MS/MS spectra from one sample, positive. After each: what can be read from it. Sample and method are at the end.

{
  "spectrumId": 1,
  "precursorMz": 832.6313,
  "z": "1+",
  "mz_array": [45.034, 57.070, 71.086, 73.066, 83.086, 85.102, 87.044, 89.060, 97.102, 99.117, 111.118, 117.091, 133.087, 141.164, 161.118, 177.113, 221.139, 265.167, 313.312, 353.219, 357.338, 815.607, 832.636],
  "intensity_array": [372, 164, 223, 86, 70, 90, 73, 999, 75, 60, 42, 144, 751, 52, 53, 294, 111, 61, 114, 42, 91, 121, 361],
  "label": ["C2H5O+", "C4H9+", "C5H11+", "", "C6H11+", "C6H13+", "C4H7O2+", "C4H9O2+", "C7H13+", "C7H15+", "", "C6H13O2+", "C6H13O3+", "C10H21+", "C8H17O3+", "C8H17O4+", "C10H21O5+", "", "", "", "C22H45O3+", "C42H87O14+ (NH3 lost)", "C42H90NO14+ precursor"]
}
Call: Ion C42H90NO14+, likely [M+NH4]+ of C42H86O14; structure open. Estimated probability 0.92. It comes off at 14.4 min.
Chance of each structure for C42H86O14 [M+NH4]+: CCCCCCCCCCCCCCCCOCCOCCOCCOCCOCCOCCOCCOCCOCCOCCOCCOCCOCCO 30% | none of these 70%

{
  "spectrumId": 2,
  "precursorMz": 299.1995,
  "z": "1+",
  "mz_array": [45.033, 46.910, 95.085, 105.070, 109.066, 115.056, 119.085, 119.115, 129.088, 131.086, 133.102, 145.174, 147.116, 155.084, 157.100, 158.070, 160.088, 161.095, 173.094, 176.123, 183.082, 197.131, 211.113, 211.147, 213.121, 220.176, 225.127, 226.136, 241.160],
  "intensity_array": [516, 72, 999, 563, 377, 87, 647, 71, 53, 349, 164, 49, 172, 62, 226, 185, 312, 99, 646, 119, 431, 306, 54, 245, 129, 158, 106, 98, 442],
  "label": ["C2H5O+", "", "C7H11+", "C8H9+", "", "", "C9H11+", "", "", "C10H11+", "C10H13+", "", "", "", "", "", "C11H12O+•", "", "", "", "", "", "", "", "", "", "C16H17O+ (C4H10O lost)", "", ""]
}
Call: Ion formula C20H27O2+; adduct and structure open. Estimated probability 0.98. It comes off at 14.6 min.
Chance of each structure: Gestronol, CC(=O)C1(O)CCC2C3CCC4=CC(=O)CCC4C3CCC21C as [M+H-H2O]+ 23% | C=C1CCC2C3C(O)C=C4CC(=O)C=CC4(C)C3CCC12C as [M+H]+ 5% | none of these 72%

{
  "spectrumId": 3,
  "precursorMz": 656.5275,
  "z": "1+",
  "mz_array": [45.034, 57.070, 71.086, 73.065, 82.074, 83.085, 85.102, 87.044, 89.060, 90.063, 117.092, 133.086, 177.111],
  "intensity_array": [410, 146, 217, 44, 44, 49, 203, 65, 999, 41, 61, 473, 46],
  "label": ["C2H5O+", "C4H9+", "C5H11+", "C4H9O+", "", "C6H11+", "C6H13+", "C4H7O2+", "", "", "C6H13O2+", "", ""]
}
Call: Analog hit: Polidocanol | CCCCCCCCCCCCOCCOCCOCCOCCOCCOCCOCCOCCOCCO | [M+NH4]+ | delta +56.0626 | +C4H8. (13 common, 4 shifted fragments) So [M+NH4]+ of C34H70O10. Most simply C4H8 more (longer chain), position undetermined. Treat the relationship as a lead only. It comes off at 14.6 min.

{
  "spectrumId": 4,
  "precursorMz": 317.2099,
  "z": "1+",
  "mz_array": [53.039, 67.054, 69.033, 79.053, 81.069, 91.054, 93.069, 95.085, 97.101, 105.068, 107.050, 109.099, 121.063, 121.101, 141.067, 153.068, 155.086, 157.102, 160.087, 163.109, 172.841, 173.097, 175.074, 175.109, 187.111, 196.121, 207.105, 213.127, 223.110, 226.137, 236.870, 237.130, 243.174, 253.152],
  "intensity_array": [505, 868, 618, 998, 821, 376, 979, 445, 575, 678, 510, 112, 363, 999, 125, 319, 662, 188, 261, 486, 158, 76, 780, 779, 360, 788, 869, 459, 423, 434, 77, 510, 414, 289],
  "label": ["C4H5+", "C5H7+", "C4H5O+", "", "C6H9+", "C7H7+", "C7H9+", "C7H11+", "C7H13+", "", "C7H7O+", "", "", "C9H13+", "", "", "C12H11+", "C12H13+", "", "", "", "C12H13O+", "", "", "C13H15O+", "", "", "C15H17O+", "", "", "", "", "C17H23O+ (C3H6O2 lost)", ""]
}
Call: Ion formula C20H29O3+; adduct and structure open. Estimated probability 0.99. It comes off at 14.4 min.

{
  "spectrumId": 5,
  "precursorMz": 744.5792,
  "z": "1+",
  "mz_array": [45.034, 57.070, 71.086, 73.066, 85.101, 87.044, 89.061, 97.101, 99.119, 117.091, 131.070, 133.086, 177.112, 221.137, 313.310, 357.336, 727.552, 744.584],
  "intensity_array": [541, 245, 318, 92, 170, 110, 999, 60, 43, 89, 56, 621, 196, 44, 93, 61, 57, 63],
  "label": ["C2H5O+", "C4H9+", "C5H11+", "", "C6H13+", "C4H7O2+", "C4H9O2+", "C7H13+", "", "C6H13O2+", "C6H11O3+", "C6H13O3+", "C8H17O4+", "", "C20H41O2+", "C22H45O3+", "", "C38H82NO12+ precursor"]
}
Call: Ion C38H82NO12+, likely [M+NH4]+ of C38H78O12; structure open. Estimated probability 0.96. It comes off at 14.6 min.
Chance of each structure for C38H78O12 [M+NH4]+: CCCCCCCCCCCCCCCCOCCOCCOCCOCCOCCOCCOCCOCCOCCOCCOCCO 44% | none of these 56%

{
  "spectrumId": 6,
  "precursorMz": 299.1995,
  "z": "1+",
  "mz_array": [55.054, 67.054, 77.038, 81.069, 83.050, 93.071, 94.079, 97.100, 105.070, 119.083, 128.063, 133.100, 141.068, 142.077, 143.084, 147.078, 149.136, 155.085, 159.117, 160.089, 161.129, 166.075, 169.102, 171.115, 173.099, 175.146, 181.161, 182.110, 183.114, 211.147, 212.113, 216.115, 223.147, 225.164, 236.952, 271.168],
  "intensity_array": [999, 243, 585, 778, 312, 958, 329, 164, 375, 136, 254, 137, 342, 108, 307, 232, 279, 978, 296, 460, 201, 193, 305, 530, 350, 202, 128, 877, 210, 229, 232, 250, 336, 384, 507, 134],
  "label": ["C4H7+", "C5H7+", "", "C6H9+", "C5H7O+", "C7H9+", "", "", "C8H9+", "", "C10H8+•", "", "", "C11H10+•", "", "", "", "C12H11+", "C12H15+", "C11H12O+•", "", "", "C13H13+", "", "", "", "", "C14H14+•", "", "", "", "C14H16O2+•", "C17H19+ (C3H8O2 lost)", "C17H21+ (C3H6O2 lost)", "", "C18H23O2+ (C2H4 lost)"]
}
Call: Ion formula C20H27O2+; adduct and structure open. Estimated probability 0.93. It comes off at 14.4 min.

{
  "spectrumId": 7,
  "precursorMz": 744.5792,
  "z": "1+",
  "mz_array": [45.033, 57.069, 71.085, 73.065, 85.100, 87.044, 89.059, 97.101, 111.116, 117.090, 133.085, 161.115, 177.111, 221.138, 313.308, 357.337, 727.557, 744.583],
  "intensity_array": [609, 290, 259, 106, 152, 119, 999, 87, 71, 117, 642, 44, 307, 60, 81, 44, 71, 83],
  "label": ["C2H5O+", "C4H9+", "C5H11+", "C4H9O+", "C6H13+", "C4H7O2+", "C4H9O2+", "C7H13+", "C8H15+", "", "", "", "", "C10H21O5+", "", "C22H45O3+", "C38H79O12+ (NH3 lost)", "C38H82NO12+ precursor"]
}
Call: Ion C38H82NO12+, likely [M+NH4]+ of C38H78O12; structure open. Class: Organooxygen compounds. Estimated probability 0.96. It comes off at 14.5 min.
Chance of each structure for C38H78O12 [M+NH4]+: CCCCCCCCCCCCCCCCOCCOCCOCCOCCOCCOCCOCCOCCOCCOCCOCCO 44% | none of these 56%

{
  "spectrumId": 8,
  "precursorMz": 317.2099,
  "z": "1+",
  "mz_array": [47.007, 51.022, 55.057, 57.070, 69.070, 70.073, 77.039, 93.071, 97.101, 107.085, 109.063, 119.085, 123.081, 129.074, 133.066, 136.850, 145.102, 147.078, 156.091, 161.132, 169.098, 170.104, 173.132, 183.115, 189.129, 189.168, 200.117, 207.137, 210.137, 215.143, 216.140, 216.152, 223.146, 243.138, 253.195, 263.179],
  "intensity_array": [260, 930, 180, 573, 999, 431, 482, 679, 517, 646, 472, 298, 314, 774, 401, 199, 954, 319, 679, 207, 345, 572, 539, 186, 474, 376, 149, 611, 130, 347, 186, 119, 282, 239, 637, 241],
  "label": ["", "", "", "C4H9+", "C5H9+", "", "C6H5+", "C7H9+", "C7H13+", "C8H11+", "", "C9H11+", "C8H11O+", "", "", "", "C11H13+", "", "", "C12H17+", "", "", "C13H17+", "", "", "", "", "C13H19O2+", "", "C15H19O+", "", "", "", "C16H19O2+ (C4H10O lost)", "C19H25+ (CH2O2 + H2O lost)", "C20H23+ (3 H2O lost)"]
}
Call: Ion formula C20H29O3+; adduct and structure open. Estimated probability 0.96. It comes off at 14.4 min.

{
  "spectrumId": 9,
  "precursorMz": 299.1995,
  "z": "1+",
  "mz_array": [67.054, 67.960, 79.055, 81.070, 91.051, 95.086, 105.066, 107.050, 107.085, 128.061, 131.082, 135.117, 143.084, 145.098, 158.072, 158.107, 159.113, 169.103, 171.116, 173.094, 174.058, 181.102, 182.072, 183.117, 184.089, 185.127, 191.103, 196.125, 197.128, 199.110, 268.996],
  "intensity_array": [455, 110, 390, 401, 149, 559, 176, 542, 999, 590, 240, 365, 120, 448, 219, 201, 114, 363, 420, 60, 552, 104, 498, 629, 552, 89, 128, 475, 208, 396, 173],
  "label": ["C5H7+", "", "C6H7+", "C6H9+", "", "C7H11+", "", "", "C8H11+", "", "", "C10H15+", "", "", "C11H10O+•", "", "", "", "C13H15+", "", "", "", "", "C14H15+", "C13H12O+•", "", "", "C15H16+•", "", "", ""]
}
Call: Ion formula C20H27O2+; adduct and structure open. Estimated probability 0.91. It comes off at 14.4 min.

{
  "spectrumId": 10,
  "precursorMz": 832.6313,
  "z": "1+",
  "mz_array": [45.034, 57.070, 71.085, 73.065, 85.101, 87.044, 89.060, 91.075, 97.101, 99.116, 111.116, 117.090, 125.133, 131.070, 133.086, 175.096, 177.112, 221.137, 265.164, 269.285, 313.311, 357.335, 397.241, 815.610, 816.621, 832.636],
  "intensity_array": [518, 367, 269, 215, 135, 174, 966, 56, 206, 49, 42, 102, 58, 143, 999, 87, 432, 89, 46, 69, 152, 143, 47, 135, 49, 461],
  "label": ["C2H5O+", "C4H9+", "C5H11+", "C4H9O+", "C6H13+", "C4H7O2+", "C4H9O2+", "C4H11O2+", "C7H13+", "C7H15+", "C8H15+", "C6H13O2+", "C9H17+", "C6H11O3+", "C6H13O3+", "C8H15O4+", "C8H17O4+", "", "C12H25O6+", "C18H37O+", "C20H41O2+", "C22H45O3+", "", "C42H87O14+ (NH3 lost)", "", "C42H90NO14+ precursor"]
}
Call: Ion C42H90NO14+, likely [M+NH4]+ of C42H86O14; structure open. Class: Organooxygen compounds. Estimated probability 0.91. It comes off at 14.4 min.
Chance of each structure for C42H86O14 [M+NH4]+: CCCCCCCCCCCCCCCCOCCOCCOCCOCCOCCOCCOCCOCCOCCOCCOCCOCCOCCO 30% | none of these 70%

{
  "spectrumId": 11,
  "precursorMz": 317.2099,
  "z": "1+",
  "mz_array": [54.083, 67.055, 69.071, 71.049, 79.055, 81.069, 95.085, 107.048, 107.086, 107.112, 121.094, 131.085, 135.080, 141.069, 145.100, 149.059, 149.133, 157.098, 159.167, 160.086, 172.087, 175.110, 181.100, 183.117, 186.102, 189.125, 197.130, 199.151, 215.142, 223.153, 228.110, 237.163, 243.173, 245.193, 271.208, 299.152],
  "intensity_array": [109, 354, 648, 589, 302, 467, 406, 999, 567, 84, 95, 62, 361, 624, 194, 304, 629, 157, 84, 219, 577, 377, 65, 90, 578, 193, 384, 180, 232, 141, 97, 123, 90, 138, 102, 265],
  "label": ["", "C5H7+", "C5H9+", "C4H7O+", "C6H7+", "C6H9+", "C7H11+", "C7H7O+", "C8H11+", "", "", "C10H11+", "C9H11O+", "", "", "C9H9O2+", "C11H17+", "", "", "", "", "", "", "C14H15+", "", "", "", "", "C15H19O+", "", "", "C18H21+ (C2H8O3 lost)", "C17H23O+ (C3H6O2 lost)", "", "", ""]
}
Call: Ion formula C20H29O3+; adduct and structure open. Estimated probability 1.00. It comes off at 14.4 min.

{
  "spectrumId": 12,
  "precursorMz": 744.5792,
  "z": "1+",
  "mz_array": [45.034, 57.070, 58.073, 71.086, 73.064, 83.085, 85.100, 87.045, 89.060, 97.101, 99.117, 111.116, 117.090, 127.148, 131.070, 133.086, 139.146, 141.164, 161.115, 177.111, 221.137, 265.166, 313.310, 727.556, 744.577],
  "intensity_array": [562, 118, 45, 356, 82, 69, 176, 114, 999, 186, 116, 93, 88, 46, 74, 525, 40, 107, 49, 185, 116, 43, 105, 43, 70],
  "label": ["C2H5O+", "C4H9+", "", "C5H11+", "C4H9O+", "C6H11+", "", "C4H7O2+", "C4H9O2+", "C7H13+", "C7H15+", "C8H15+", "", "C9H19+", "C6H11O3+", "C6H13O3+", "", "C10H21+", "", "", "", "", "C20H41O2+", "C38H79O12+ (NH3 lost)", "C38H82NO12+ precursor"]
}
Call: Ion C38H82NO12+, likely [M+NH4]+ of C38H78O12; structure open. Estimated probability 0.95. It comes off at 14.6 min.
Chance of each structure for C38H78O12 [M+NH4]+: CCCCCCCCCCCCCCCCOCCOCCOCCOCCOCCOCCOCCOCCOCCOCCOCCO 44% | none of these 56%

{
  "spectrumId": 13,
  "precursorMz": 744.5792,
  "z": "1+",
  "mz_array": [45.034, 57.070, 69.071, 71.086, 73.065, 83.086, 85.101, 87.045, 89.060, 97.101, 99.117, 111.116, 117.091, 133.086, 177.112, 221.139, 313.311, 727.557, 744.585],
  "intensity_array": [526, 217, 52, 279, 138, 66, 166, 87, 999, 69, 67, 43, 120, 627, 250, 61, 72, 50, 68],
  "label": ["C2H5O+", "C4H9+", "C5H9+", "C5H11+", "C4H9O+", "C6H11+", "C6H13+", "C4H7O2+", "C4H9O2+", "C7H13+", "C7H15+", "C8H15+", "C6H13O2+", "C6H13O3+", "C8H17O4+", "C10H21O5+", "C20H41O2+", "C38H79O12+ (NH3 lost)", "C38H82NO12+ precursor"]
}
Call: Ion C38H82NO12+, likely [M+NH4]+ of C38H78O12; structure open. Estimated probability 0.96. It comes off at 14.5 min.
Chance of each structure for C38H78O12 [M+NH4]+: CCCCCCCCCCCCCCCCOCCOCCOCCOCCOCCOCCOCCOCCOCCOCCOCCO 44% | none of these 56%

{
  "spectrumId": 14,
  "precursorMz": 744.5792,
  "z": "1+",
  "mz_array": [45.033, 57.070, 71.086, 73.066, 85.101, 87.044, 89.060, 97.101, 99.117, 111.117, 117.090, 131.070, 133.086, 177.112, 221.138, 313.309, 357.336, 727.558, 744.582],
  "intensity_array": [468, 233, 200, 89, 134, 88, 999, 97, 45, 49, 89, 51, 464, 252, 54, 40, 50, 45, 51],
  "label": ["C2H5O+", "C4H9+", "C5H11+", "", "C6H13+", "C4H7O2+", "C4H9O2+", "C7H13+", "C7H15+", "C8H15+", "C6H13O2+", "C6H11O3+", "C6H13O3+", "C8H17O4+", "C10H21O5+", "", "C22H45O3+", "C38H79O12+ (NH3 lost)", "C38H82NO12+ precursor"]
}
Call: Ion C38H82NO12+, likely [M+NH4]+ of C38H78O12; structure open. Estimated probability 0.96. It comes off at 14.5 min.
Chance of each structure for C38H78O12 [M+NH4]+: CCCCCCCCCCCCCCCCOCCOCCOCCOCCOCCOCCOCCOCCOCCOCCOCCO 44% | none of these 56%

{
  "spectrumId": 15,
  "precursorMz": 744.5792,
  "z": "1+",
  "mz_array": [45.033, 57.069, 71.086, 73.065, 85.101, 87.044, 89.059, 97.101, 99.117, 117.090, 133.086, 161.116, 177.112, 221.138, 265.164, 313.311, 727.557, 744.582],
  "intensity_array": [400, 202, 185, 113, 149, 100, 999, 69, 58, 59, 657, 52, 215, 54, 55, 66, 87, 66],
  "label": ["C2H5O+", "C4H9+", "C5H11+", "C4H9O+", "C6H13+", "C4H7O2+", "C4H9O2+", "C7H13+", "C7H15+", "", "C6H13O3+", "", "C8H17O4+", "C10H21O5+", "C12H25O6+", "C20H41O2+", "C38H79O12+ (NH3 lost)", "C38H82NO12+ precursor"]
}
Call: Ion C38H82NO12+, likely [M+NH4]+ of C38H78O12; structure open. Estimated probability 0.97. It comes off at 14.5 min.
Chance of each structure for C38H78O12 [M+NH4]+: CCCCCCCCCCCCCCCCOCCOCCOCCOCCOCCOCCOCCOCCOCCOCCOCCO 44% | none of these 56%

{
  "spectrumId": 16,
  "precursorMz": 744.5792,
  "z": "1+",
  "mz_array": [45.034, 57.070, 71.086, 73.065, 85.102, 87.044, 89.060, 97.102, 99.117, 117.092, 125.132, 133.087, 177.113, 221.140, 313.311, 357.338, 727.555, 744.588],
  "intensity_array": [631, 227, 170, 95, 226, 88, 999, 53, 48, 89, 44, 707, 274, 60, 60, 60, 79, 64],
  "label": ["C2H5O+", "C4H9+", "C5H11+", "C4H9O+", "C6H13+", "C4H7O2+", "C4H9O2+", "C7H13+", "C7H15+", "", "C9H17+", "C6H13O3+", "C8H17O4+", "", "C20H41O2+", "C22H45O3+", "C38H79O12+ (NH3 lost)", "C38H82NO12+ precursor"]
}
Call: Ion C38H82NO12+, likely [M+NH4]+ of C38H78O12; structure open. Estimated probability 0.96. It comes off at 14.5 min.
Chance of each structure for C38H78O12 [M+NH4]+: CCCCCCCCCCCCCCCCOCCOCCOCCOCCOCCOCCOCCOCCOCCOCCOCCO 44% | none of these 56%

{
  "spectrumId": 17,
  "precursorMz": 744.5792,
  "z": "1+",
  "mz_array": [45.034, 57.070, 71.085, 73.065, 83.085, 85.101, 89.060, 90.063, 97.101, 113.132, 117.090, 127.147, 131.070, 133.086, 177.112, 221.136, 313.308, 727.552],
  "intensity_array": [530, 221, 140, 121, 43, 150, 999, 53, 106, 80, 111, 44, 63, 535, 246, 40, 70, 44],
  "label": ["C2H5O+", "C4H9+", "C5H11+", "C4H9O+", "", "C6H13+", "C4H9O2+", "", "C7H13+", "C8H17+", "", "", "C6H11O3+", "C6H13O3+", "C8H17O4+", "", "", ""]
}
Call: Ion C38H82NO12+, likely [M+NH4]+ of C38H78O12; structure open. Estimated probability 0.95. It comes off at 14.5 min.
Chance of each structure for C38H78O12 [M+NH4]+: CCCCCCCCCCCCCCCCOCCOCCOCCOCCOCCOCCOCCOCCOCCOCCOCCO 44% | none of these 56%

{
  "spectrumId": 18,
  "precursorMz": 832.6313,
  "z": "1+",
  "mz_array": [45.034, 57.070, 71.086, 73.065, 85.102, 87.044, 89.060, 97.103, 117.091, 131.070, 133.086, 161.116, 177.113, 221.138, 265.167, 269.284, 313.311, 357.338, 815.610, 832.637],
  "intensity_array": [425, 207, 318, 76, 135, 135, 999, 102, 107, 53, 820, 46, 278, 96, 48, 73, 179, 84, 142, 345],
  "label": ["C2H5O+", "C4H9+", "C5H11+", "C4H9O+", "C6H13+", "C4H7O2+", "C4H9O2+", "", "C6H13O2+", "C6H11O3+", "C6H13O3+", "", "C8H17O4+", "C10H21O5+", "", "C18H37O+", "C20H41O2+", "C22H45O3+", "C42H87O14+ (NH3 lost)", "C42H90NO14+ precursor"]
}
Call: Ion C42H90NO14+, likely [M+NH4]+ of C42H86O14; structure open. Class: Organooxygen compounds. Estimated probability 0.92. It comes off at 14.4 min.
Chance of each structure for C42H86O14 [M+NH4]+: CCCCCCCCCCCCCCCCOCCOCCOCCOCCOCCOCCOCCOCCOCCOCCOCCOCCOCCO 30% | none of these 70%

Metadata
Organism: Sandwithia guyanensis
Acquired on: 6520 Quadrupole Time-of-Flight LC/MS
Preparation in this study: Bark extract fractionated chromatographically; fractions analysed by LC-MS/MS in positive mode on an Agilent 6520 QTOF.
Fraction: F13
Material: bark
Study: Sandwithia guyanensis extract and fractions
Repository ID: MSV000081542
